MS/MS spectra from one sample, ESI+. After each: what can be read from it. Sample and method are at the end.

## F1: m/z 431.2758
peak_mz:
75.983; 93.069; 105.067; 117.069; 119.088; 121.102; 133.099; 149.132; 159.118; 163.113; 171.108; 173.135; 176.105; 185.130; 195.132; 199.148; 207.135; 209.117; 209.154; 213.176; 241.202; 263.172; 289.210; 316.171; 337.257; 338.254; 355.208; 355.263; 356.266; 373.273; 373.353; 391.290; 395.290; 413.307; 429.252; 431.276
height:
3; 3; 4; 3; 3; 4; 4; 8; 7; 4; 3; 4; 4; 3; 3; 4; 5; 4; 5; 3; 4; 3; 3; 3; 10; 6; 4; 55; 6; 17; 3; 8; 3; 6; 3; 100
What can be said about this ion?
The ion is C24H40NaO5+. Confidence 0.98. Elutes at 296 s.
Peaks:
93.069 = C7H9+
117.069 = C9H9+
149.132 = C11H17+
199.148 = C15H19+
207.135 = C11H20NaO2+
209.117 = C12H17O3+
209.154 = C13H21O2+
338.254 = C22H35NaO+•
355.263 = C24H35O2+
373.273 = C24H37O3+
431.276 = C24H40NaO5+ (precursor)

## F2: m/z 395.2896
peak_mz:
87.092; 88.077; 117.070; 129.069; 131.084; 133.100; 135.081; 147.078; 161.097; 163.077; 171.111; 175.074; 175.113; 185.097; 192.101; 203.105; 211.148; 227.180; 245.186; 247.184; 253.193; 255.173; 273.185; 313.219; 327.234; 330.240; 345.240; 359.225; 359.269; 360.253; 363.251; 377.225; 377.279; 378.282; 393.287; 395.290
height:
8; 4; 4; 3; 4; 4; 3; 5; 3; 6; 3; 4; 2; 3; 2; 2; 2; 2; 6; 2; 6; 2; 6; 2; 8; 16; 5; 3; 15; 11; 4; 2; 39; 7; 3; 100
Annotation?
Level 4: C22H38N2O4 | [M+H]+. Elutes at 279 s.
Peaks:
87.092 = C4H11N2+
117.070 = C9H9+
129.069 = C10H9+
131.084 = C10H11+
133.100 = C10H13+
135.081 = C9H11O+
171.111 = C8H15N2O2+
175.074 = C11H11O2+
192.101 = C11H14NO2+
203.105 = C13H15O2+
211.148 = C16H19+
245.186 = C12H25N2O3+
253.193 = C19H25+
330.240 = C21H32NO2+
359.269 = C22H35N2O2+
360.253 = C22H34NO3+
377.279 = C22H37N2O3+

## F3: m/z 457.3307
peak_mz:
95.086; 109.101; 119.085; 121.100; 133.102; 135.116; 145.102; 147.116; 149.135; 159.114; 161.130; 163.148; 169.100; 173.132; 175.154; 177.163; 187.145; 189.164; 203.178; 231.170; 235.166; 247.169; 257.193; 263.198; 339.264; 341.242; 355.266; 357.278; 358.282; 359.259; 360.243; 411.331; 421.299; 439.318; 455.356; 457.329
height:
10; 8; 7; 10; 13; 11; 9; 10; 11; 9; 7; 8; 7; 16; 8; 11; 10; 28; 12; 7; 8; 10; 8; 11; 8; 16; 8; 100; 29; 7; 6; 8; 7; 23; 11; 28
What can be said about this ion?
The ion is C29H45O4+. Confidence 0.90. Elutes at 293 s.
Peaks:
109.101 = C8H13+
119.085 = C9H11+
121.100 = C9H13+
135.116 = C10H15+
147.116 = C11H15+
163.148 = C12H19+
169.100 = C13H13+
173.132 = C13H17+
177.163 = C13H21+
189.164 = C14H21+
203.178 = C15H23+
247.169 = C16H23O2+
263.198 = C17H27O2+
357.278 = C24H37O2+
359.259 = C23H35O3+
439.318 = C29H43O3+
457.329 = C29H45O4+ (precursor)

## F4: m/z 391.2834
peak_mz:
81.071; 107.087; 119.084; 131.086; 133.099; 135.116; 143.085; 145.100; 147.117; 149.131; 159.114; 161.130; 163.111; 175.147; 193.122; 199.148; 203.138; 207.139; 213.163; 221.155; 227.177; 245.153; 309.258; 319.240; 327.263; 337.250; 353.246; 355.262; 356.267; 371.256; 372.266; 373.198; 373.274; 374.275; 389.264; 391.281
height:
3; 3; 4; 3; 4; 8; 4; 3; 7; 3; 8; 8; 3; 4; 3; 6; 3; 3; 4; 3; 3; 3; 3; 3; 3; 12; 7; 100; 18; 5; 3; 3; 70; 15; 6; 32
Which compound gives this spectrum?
The ion is C24H39O4+. Class: Steroids and steroid derivatives. Confidence 1.00. Elutes at 270 s.
Peaks:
135.116 = C10H15+
143.085 = C11H11+
147.117 = C11H15+
199.148 = C15H19+
337.250 = C24H33O+
355.262 = C24H35O2+
373.274 = C24H37O3+
391.281 = C24H39O4+ (precursor)

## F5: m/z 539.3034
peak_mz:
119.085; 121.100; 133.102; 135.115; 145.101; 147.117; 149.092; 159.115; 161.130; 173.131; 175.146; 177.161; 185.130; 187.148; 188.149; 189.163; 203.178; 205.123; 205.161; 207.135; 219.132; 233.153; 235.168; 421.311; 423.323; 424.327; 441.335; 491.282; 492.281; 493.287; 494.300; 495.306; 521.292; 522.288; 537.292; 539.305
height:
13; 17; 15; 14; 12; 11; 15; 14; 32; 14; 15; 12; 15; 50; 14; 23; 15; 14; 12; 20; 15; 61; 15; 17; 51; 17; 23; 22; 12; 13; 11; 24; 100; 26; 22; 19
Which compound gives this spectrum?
Likely formula C29H46O7S ([M+H]+, ion C29H47O7S+). Confidence 0.93. Elutes at 312 s.
Peaks:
119.085 = C9H11+
121.100 = C9H13+
135.115 = C10H15+
145.101 = C11H13+
147.117 = C11H15+
159.115 = C12H15+
173.131 = C13H17+
175.146 = C13H19+
187.148 = C14H19+
189.163 = C14H21+
203.178 = C15H23+
205.123 = C10H21O2S+
205.161 = C11H25OS+
233.153 = C15H21O2+
235.168 = C15H23O2+
421.311 = C26H45O2S+
441.335 = C29H45O3+
491.282 = C28H43O5S+
521.292 = C29H45O6S+
539.305 = C29H47O7S+ (precursor)

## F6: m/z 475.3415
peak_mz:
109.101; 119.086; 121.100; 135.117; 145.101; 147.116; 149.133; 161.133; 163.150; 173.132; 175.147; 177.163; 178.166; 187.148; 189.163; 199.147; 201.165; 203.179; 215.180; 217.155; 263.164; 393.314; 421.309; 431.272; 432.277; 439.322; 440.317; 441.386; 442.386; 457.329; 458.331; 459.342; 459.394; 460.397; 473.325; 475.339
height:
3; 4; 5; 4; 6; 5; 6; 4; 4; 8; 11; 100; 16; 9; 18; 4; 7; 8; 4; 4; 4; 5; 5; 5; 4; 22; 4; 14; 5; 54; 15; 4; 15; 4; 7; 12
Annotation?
The ion is C29H47O5+. Confidence 1.00. Elutes at 293 s.
Peaks:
121.100 = C9H13+
135.117 = C10H15+
145.101 = C11H13+
147.116 = C11H15+
149.133 = C11H17+
173.132 = C13H17+
175.147 = C13H19+
177.163 = C13H21+
187.148 = C14H19+
189.163 = C14H21+
203.179 = C15H23+
393.314 = C28H41O+
421.309 = C29H41O2+
439.322 = C29H43O3+
457.329 = C29H45O4+
475.339 = C29H47O5+ (precursor)

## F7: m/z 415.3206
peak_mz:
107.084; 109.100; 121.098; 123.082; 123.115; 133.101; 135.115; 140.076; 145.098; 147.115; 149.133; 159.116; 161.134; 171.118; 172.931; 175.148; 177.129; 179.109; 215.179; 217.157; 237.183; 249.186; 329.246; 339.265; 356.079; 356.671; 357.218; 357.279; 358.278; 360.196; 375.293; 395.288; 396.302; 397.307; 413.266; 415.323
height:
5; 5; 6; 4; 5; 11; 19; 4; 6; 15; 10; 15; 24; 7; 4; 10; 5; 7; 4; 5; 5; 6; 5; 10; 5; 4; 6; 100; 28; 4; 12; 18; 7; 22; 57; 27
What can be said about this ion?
The ion is C27H43O3+. Class: Steroids and steroid derivatives. Confidence 0.97. Elutes at 328 s.
Peaks:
109.100 = C8H13+
123.115 = C9H15+
133.101 = C10H13+
135.115 = C10H15+
147.115 = C11H15+
149.133 = C11H17+
159.116 = C12H15+
175.148 = C13H19+
217.157 = C15H21O+
237.183 = C15H25O2+
329.246 = C22H33O2+
339.265 = C24H35O+
357.279 = C24H37O2+
397.307 = C27H41O2+
415.323 = C27H43O3+ (precursor)

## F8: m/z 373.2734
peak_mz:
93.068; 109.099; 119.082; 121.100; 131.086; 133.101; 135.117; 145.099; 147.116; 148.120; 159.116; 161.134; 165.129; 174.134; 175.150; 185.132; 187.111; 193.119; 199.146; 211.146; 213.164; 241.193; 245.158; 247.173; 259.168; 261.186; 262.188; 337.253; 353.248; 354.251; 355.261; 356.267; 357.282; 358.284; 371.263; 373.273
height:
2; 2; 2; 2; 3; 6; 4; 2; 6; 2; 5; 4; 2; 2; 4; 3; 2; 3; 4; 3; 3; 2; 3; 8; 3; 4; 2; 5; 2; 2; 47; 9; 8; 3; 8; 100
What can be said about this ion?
The ion is C24H37O3+. Class: Steroids and steroid derivatives. Possibly formed in the source. Confidence 0.99. Elutes at 315 s.
Peaks:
121.100 = C9H13+
133.101 = C10H13+
135.117 = C10H15+
147.116 = C11H15+
159.116 = C12H15+
185.132 = C14H17+
187.111 = C13H15O+
199.146 = C15H19+
211.146 = C16H19+
213.164 = C16H21+
241.193 = C18H25+
259.168 = C17H23O2+
337.253 = C24H33O+
355.261 = C24H35O2+
356.267 = C24H36O2+•
373.273 = C24H37O3+ (precursor)

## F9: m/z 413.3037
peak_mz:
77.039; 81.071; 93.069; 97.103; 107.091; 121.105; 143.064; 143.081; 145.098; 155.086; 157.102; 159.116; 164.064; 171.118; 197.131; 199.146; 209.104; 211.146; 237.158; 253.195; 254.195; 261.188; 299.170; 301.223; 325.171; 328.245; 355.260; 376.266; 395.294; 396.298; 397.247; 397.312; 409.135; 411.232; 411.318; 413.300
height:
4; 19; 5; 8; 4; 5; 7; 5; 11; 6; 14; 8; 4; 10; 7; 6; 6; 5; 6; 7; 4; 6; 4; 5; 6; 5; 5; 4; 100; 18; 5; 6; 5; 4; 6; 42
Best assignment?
The ion is C27H41O3+. Confidence 0.99. Elutes at 321 s.
Peaks:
77.039 = C6H5+
81.071 = C6H9+
93.069 = C7H9+
159.116 = C12H15+
197.131 = C15H17+
211.146 = C16H19+
253.195 = C19H25+
355.260 = C24H35O2+
395.294 = C27H39O2+
413.300 = C27H41O3+ (precursor)

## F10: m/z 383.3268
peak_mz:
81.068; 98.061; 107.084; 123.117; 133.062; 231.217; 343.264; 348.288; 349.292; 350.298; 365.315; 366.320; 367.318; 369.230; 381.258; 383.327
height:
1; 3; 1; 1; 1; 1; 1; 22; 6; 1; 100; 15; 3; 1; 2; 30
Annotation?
Likely formula C22H42N2O3 ([M+H]+, ion C22H43N2O3+). Confidence 0.97. Elutes at 291 s.
Peaks:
348.288 = C22H38NO2+
365.315 = C22H41N2O2+
383.327 = C22H43N2O3+ (precursor)

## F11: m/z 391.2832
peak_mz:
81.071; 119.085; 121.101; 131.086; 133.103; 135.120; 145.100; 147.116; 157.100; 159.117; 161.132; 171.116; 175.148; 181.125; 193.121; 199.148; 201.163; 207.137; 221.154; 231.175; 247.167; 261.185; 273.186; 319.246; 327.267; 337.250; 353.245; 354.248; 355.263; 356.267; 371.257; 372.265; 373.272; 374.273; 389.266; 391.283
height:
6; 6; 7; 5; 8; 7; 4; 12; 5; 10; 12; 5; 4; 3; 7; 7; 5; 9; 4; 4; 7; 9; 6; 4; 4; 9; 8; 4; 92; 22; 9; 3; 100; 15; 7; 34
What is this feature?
The ion is C24H39O4+. Class: Steroids and steroid derivatives. Confidence 1.00. Elutes at 271 s.
Peaks:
119.085 = C9H11+
121.101 = C9H13+
131.086 = C10H11+
145.100 = C11H13+
147.116 = C11H15+
157.100 = C12H13+
159.117 = C12H15+
161.132 = C12H17+
171.116 = C13H15+
193.121 = C12H17O2+
199.148 = C15H19+
201.163 = C15H21+
207.137 = C13H19O2+
221.154 = C14H21O2+
247.167 = C16H23O2+
261.185 = C17H25O2+
337.250 = C24H33O+
355.263 = C24H35O2+
373.272 = C24H37O3+
391.283 = C24H39O4+ (precursor)

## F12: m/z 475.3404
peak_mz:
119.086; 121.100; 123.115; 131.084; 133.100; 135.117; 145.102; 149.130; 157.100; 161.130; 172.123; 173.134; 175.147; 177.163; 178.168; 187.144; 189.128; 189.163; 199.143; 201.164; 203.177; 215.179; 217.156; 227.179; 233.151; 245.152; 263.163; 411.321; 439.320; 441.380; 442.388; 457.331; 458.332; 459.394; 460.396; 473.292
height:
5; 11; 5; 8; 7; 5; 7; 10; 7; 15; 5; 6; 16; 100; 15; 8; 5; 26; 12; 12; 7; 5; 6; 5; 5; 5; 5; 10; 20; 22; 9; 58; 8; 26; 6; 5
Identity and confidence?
Likely formula C29H46O5 ([M+H]+, ion C29H47O5+). Confidence 0.90. Elutes at 292 s.
Peaks:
119.086 = C9H11+
121.100 = C9H13+
123.115 = C9H15+
133.100 = C10H13+
135.117 = C10H15+
157.100 = C12H13+
175.147 = C13H19+
177.163 = C13H21+
189.163 = C14H21+
201.164 = C15H21+
215.179 = C16H23+
217.156 = C15H21O+
227.179 = C17H23+
245.152 = C16H21O2+
263.163 = C16H23O3+
411.321 = C28H43O2+
439.320 = C29H43O3+
457.331 = C29H45O4+

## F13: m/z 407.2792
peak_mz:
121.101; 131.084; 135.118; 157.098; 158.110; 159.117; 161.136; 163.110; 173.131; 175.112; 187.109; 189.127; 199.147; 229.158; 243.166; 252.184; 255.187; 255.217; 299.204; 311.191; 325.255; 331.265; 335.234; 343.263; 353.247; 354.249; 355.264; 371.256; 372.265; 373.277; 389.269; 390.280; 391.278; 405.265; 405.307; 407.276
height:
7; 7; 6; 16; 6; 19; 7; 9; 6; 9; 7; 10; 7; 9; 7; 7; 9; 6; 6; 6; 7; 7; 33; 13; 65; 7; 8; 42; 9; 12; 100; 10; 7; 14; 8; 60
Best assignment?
Likely formula C24H38O5 ([M+H]+, ion C24H39O5+). Confidence 0.91. Elutes at 311 s.
Peaks:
121.101 = C9H13+
131.084 = C10H11+
159.117 = C12H15+
163.110 = C11H15O+
173.131 = C13H17+
189.127 = C13H17O+
199.147 = C15H19+
229.158 = C16H21O+
335.234 = C24H31O+
343.263 = C23H35O2+
353.247 = C24H33O2+
371.256 = C24H35O3+
389.269 = C24H37O4+
407.276 = C24H39O5+ (precursor)

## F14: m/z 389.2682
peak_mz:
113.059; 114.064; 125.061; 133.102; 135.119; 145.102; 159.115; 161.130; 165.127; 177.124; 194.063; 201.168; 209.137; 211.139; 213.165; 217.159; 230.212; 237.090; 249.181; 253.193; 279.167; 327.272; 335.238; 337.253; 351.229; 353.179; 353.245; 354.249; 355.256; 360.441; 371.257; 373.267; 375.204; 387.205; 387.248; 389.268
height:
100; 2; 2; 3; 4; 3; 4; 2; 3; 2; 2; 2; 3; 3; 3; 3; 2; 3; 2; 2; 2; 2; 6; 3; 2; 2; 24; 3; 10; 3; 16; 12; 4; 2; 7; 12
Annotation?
The ion is C24H37O4+. Class: Steroids and steroid derivatives. Confidence 0.96. Elutes at 306 s.
Candidates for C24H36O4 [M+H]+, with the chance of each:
3,12-Diketocholanic acid, CC(CCC(=O)O)C1CCC2C3CCC4CC(=O)CCC4(C)C3CC(=O)C12C (0.11)
3beta-Hydroxy-11-oxo-5beta-chol-8-en-24-oic Acid, CC(CCC(=O)O)C1CCC2C3=C(C(=O)CC21C)C1(C)CCC(O)CC1CC3 (0.04)
something else (0.85)
Peaks:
113.059 = C6H9O2+
353.245 = C24H33O2+
371.257 = C24H35O3+
389.268 = C24H37O4+ (precursor)

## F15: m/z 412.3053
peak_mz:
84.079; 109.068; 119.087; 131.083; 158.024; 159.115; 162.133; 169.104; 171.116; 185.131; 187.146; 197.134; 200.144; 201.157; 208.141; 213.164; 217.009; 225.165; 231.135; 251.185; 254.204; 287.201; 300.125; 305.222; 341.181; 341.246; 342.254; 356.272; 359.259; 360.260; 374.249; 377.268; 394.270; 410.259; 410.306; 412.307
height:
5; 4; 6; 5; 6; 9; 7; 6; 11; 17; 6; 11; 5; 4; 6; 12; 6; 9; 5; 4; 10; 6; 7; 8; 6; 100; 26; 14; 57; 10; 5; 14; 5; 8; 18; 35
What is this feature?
The ion is C23H42NO5+. Class: Steroids and steroid derivatives. Confidence 0.98. Elutes at 287 s.
Candidates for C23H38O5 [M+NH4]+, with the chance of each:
Norcholic acid, CC(CC(=O)O)C1CCC2C3C(O)CC4CC(O)CCC4(C)C3CC(O)C12C (0.14)
CC(CCC(=O)O)C1CCC2C3C(O)CC4CC(O)CCC4C3CC(O)C12C (0.09)
CC12CCC(O)CC1CC(O)C1C2CC(O)C2(C)C(CCCC(=O)O)CCC12 (0.07)
CC1(C2CCC3C4C(O)CC5CC(O)CCC5(C)C4CC(O)C32C)OCCO1 (0.04)
CC(CCC(=O)O)C1CCC2C3CCC4CC(O)CCC4(C)C3CC(O)C12O (0.03)
something else (0.63)
Peaks:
171.116 = C13H15+
185.131 = C14H17+
187.146 = C14H19+
200.144 = C14H18N+
213.164 = C16H21+
251.185 = C12H27O5+
341.246 = C23H33O2+
342.254 = C23H34O2+•
359.259 = C23H35O3+
377.268 = C23H37O4+
412.307 = C23H42NO5+ (precursor)

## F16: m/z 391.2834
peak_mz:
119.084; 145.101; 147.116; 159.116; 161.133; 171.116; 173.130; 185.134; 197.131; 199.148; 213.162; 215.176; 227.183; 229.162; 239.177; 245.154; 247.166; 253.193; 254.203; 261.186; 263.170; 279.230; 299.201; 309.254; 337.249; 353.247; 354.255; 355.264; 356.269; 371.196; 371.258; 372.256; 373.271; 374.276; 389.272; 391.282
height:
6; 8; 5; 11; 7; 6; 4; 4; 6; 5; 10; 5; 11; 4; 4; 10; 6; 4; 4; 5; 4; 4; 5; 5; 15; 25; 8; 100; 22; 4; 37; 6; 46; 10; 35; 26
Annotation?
The ion is C24H39O4+. Class: Steroids and steroid derivatives. Confidence 1.00. Elutes at 267 s.
Peaks:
119.084 = C9H11+
145.101 = C11H13+
147.116 = C11H15+
159.116 = C12H15+
161.133 = C12H17+
171.116 = C13H15+
197.131 = C15H17+
199.148 = C15H19+
213.162 = C16H21+
245.154 = C16H21O2+
309.254 = C23H33+
337.249 = C24H33O+
355.264 = C24H35O2+
373.271 = C24H37O3+
391.282 = C24H39O4+ (precursor)

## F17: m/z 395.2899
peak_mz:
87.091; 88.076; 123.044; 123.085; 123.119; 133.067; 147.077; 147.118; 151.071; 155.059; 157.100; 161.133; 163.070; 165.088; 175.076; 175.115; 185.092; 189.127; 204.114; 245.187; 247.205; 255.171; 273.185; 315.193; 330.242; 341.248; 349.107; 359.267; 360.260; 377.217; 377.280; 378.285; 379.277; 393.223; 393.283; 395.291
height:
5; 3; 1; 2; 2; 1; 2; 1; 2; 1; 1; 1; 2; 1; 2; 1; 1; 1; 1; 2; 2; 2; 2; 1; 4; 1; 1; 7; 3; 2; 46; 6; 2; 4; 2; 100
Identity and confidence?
Formula only (level 4): C22H38N2O4, [M+H]+. Elutes at 276 s.
Peaks:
87.091 = C4H11N2+
88.076 = C4H10NO+
147.077 = C5H11N2O3+
151.071 = C4H11N2O4+
175.076 = C11H11O2+
247.205 = C17H27O+
330.242 = C21H32NO2+
359.267 = C22H35N2O2+
377.280 = C22H37N2O3+
395.291 = C22H39N2O4+ (precursor)

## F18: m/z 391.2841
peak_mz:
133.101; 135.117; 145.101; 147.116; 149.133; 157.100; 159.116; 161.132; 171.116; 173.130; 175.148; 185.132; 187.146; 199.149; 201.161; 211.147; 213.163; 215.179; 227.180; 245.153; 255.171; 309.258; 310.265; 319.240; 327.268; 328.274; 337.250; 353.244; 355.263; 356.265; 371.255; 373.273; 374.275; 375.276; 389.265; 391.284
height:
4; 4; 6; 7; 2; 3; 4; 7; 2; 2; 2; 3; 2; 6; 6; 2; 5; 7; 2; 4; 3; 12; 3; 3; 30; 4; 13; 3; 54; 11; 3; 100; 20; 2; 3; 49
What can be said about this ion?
The ion is C24H39O4+. Class: Steroids and steroid derivatives. Confidence 1.00. Elutes at 338 s.
Peaks:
133.101 = C10H13+
145.101 = C11H13+
147.116 = C11H15+
159.116 = C12H15+
161.132 = C12H17+
199.149 = C15H19+
213.163 = C16H21+
215.179 = C16H23+
245.153 = C16H21O2+
309.258 = C23H33+
327.268 = C23H35O+
337.250 = C24H33O+
355.263 = C24H35O2+
373.273 = C24H37O3+
391.284 = C24H39O4+ (precursor)

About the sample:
Organism or sample type: Mus musculus
MS platform: Bruker impact HD (Q-TOF)
Preparation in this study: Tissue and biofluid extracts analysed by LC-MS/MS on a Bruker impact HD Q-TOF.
Run details: time: embryonic day 17.5; treatment: saline (vehicle control); material: feces
Project: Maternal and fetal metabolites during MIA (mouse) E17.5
Keywords: Microbiome, pregnancy, fetomaternal
